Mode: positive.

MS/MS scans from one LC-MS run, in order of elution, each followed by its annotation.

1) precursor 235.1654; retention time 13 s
235.1656 : 100 "C10H23N2O4+ (precursor)"; 217.1550 : 3; 213.0023 : 3; 211.9408 : 4; 177.0957 : 4; 176.0920 : 90 "C7H14NO4+ (C3H9N lost)"; 158.0815 : 41 "C7H12NO3+ (C3H11NO lost)"; 147.1129 : 5 "C6H15N2O2+ (C4H8O2 lost)"; 132.1021 : 76 "C6H14NO2+"; 130.0865 : 8 "C6H12NO2+"; 129.1390 : 4 "C7H17N2+"; 129.1023 : 13 "C6H13N2O+"; 112.0759 : 3; 110.0715 : 4; 102.0915 : 27 "C5H12NO+"; 98.0599 : 3; 86.0604 : 3; 84.0810 : 27 "C5H10N+"; 74.0603 : 4 "C3H8NO+"; 72.0811 : 4 "C4H10N+"; 70.0655 : 6 "C4H8N+"; 60.0812 : 11 "C3H10N+"
Assignment: The ion is C10H23N2O4+.

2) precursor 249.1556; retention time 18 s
249.1526 : 3; 186.1125 : 3; 132.0768 : 6 "C4H10N3O2+"; 118.0863 : 100 "C5H12NO2+"; 103.0390 : 4; 85.0285 : 23 "C4H5O2+"
Assignment: The ion is C9H21N4O4+. Another ion of the same compound would help confirm this.

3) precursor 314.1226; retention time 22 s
296.1124 : 100 "C14H18NO6+ (H2O lost)"; 278.1022 : 83 "C14H16NO5+ (2 H2O lost)"; 268.1183 : 13 "C13H18NO5+ (CH2O2 lost)"; 250.1075 : 86 "C13H16NO4+ (CH2O2 + H2O lost)"; 214.0867 : 9 "C13H12NO2+"; 184.0735 : 10 "C9H12O4+•"; 182.0813 : 14 "C9H12NO3+"; 165.0549 : 48 "C9H9O3+"; 160.0758 : 35 "C10H10NO+"; 154.0503 : 22 "C7H8NO3+"; 148.0757 : 22 "C9H10NO+"; 147.0439 : 12 "C9H7O2+"; 137.0458 : 16; 136.0758 : 33 "C8H10NO+"; 131.0578 : 12; 123.0441 : 19 "C7H7O2+"; 121.0649 : 38 "C8H9O+"; 119.0493 : 9 "C8H7O+"; 114.0550 : 23 "C5H8NO2+"; 107.0491 : 17 "C7H7O+"; 86.0965 : 10 "C5H12N+"; 70.0655 : 26 "C4H8N+"
Assignment: Likely formula C14H19NO7 ([M+H]+, ion C14H20NO7+). Class: Carboxylic acids and derivatives.
Candidates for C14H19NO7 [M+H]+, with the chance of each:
O=C(O)C(Cc1ccc(O)cc1)NCC1(O)OCC(O)C1O (in silico) (13%)
O=C(O)C(Cc1ccc(O)cc1)NCC(=O)C(O)C(O)CO (in silico) (6%)
not listed (81%)

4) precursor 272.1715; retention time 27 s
272.1720 : 20 "C11H22N5O3+ (precursor)"; 215.1393 : 8 "C10H19N2O3+ (CH3N3 lost)"; 213.1236 : 5 "C10H17N2O3+ (CH5N3 lost)"; 201.1236 : 18 "C9H17N2O3+ (C2H5N3 lost)"; 176.0949 : 5; 175.1193 : 21 "C6H15N4O2+ (C5H7NO lost)"; 169.0974 : 10 "C8H13N2O2+"; 166.0866 : 7 "C9H12NO2+"; 155.0817 : 23 "C7H11N2O2+"; 153.0742 : 7; 152.0708 : 25 "C8H10NO2+"; 150.0554 : 5 "C8H8NO2+"; 141.1024 : 10 "C7H13N2O+"; 129.1024 : 13 "C6H13N2O+"; 127.0867 : 39 "C6H11N2O+"; 116.0709 : 5 "C5H10NO2+"; 110.0714 : 5 "C5H8N3+"; 86.0966 : 22 "C5H12N+"; 84.0810 : 18 "C5H10N+"; 84.0446 : 6 "C4H6NO+"; 72.0811 : 15 "C4H10N+"; 70.0655 : 100 "C4H8N+"
Assignment: Likely formula C11H21N5O3 ([M+H]+, ion C11H22N5O3+). Class: Carboxylic acids and derivatives.
Candidates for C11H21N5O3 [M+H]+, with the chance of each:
Prolylarginine, N=C(N)NCCCC(NC(=O)C1CCCN1)C(=O)O (6%)
NC(N)=NCCCC(N)C(=O)N1CCCC1C(=O)O (4%)
not listed (90%)

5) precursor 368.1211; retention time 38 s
368.1202 : 4 "C14H18N5O7+ (precursor)"; 253.0750 : 5; 252.0729 : 100 "C9H10N5O4+"; 234.0630 : 9 "C9H8N5O3+"; 206.0675 : 6 "C8H8N5O2+"; 192.0516 : 8 "C7H6N5O2+"; 188.0566 : 6 "C8H6N5O+"; 162.0780 : 11 "C7H8N5+"; 136.0756 : 3; 136.0620 : 11 "C5H6N5+"; 129.1023 : 7 "C6H13N2O+"; 120.0810 : 3; 117.0546 : 5 "C5H9O3+"; 110.0715 : 3; 86.0966 : 5 "C5H12N+"; 84.0810 : 7 "C5H10N+"; 84.0446 : 4 "C4H6NO+"; 74.0604 : 4; 72.0810 : 4; 70.0655 : 14 "C4H8N+"
Assignment: Likely formula C14H17N5O7 ([M+H]+, ion C14H18N5O7+). Class: Purine nucleosides.
Candidates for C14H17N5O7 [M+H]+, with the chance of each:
O=C(O)CC(Nc1ncnc2c1ncn2C1CC(O)C(CO)O1)C(=O)O (in silico) (22%)
not listed (78%)

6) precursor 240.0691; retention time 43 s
240.0691 : 16 "C11H14NO3S+ (precursor)"; 194.0636 : 4 "C10H12NOS+ (CH2O2 lost)"; 152.0249 : 4; 151.0215 : 100 "C8H7OS+ (C3H7NO2 lost)"; 136.0759 : 14 "C8H10NO+"; 135.0680 : 9; 119.0494 : 3
Assignment: Likely formula C11H13NO3S ([M+H]+, ion C11H14NO3S+).
Candidates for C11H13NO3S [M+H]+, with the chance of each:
O=C(O)C1CSC(Cc2ccc(O)cc2)N1 (in silico) (17%)
not listed (83%)

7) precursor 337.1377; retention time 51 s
319.1260 : 28; 302.1013 : 54; 301.1184 : 21 "C16H17N2O4+ (2 H2O lost)"; 283.1076 : 13 "C16H15N2O3+ (3 H2O lost)"; 229.0971 : 59 "C13H13N2O2+"; 228.1030 : 12 "C14H14NO2+"; 202.0864 : 20 "C12H12NO2+"; 188.0709 : 85 "C11H10NO2+"; 188.0554 : 29 "C7H10NO5+"; 168.0809 : 16 "C12H10N+"; 156.0810 : 25 "C11H10N+"; 146.0602 : 47 "C9H8NO+"; 144.0809 : 19 "C10H10N+"; 142.0500 : 8 "C6H8NO3+"; 132.0811 : 19 "C9H10N+"; 130.0650 : 26 "C9H8N+"; 129.1023 : 17 "C6H13N2O+"; 120.0809 : 100 "C8H10N+"; 86.0967 : 20 "C5H12N+"; 84.0810 : 14 "C5H10N+"; 72.0811 : 14 "C4H10N+"; 70.0654 : 31 "C4H8N+"
Assignment: Likely formula C16H20N2O6 ([M+H]+, ion C16H21N2O6+).

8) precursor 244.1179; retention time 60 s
244.1181 : 84 "C11H18NO5+ (precursor)"; 226.0696 : 5; 198.1127 : 100 "C10H16NO3+ (CH2O2 lost)"; 169.0860 : 49 "C9H13O3+ (C2H5NO2 lost)"; 154.0204 : 3; 142.0503 : 46 "C6H8NO3+"; 130.0506 : 4; 129.1024 : 21; 120.0808 : 3; 112.0504 : 4; 102.0915 : 6 "C5H12NO+"; 97.0650 : 5 "C6H9O+"; 87.0995 : 4; 86.0966 : 53 "C5H12N+"; 85.0286 : 5 "C4H5O2+"; 84.0809 : 15 "C5H10N+"; 72.0812 : 18 "C4H10N+"; 70.0655 : 23 "C4H8N+"; 69.0704 : 11 "C5H9+"
Assignment: Likely formula C11H17NO5 ([M+H]+, ion C11H18NO5+).
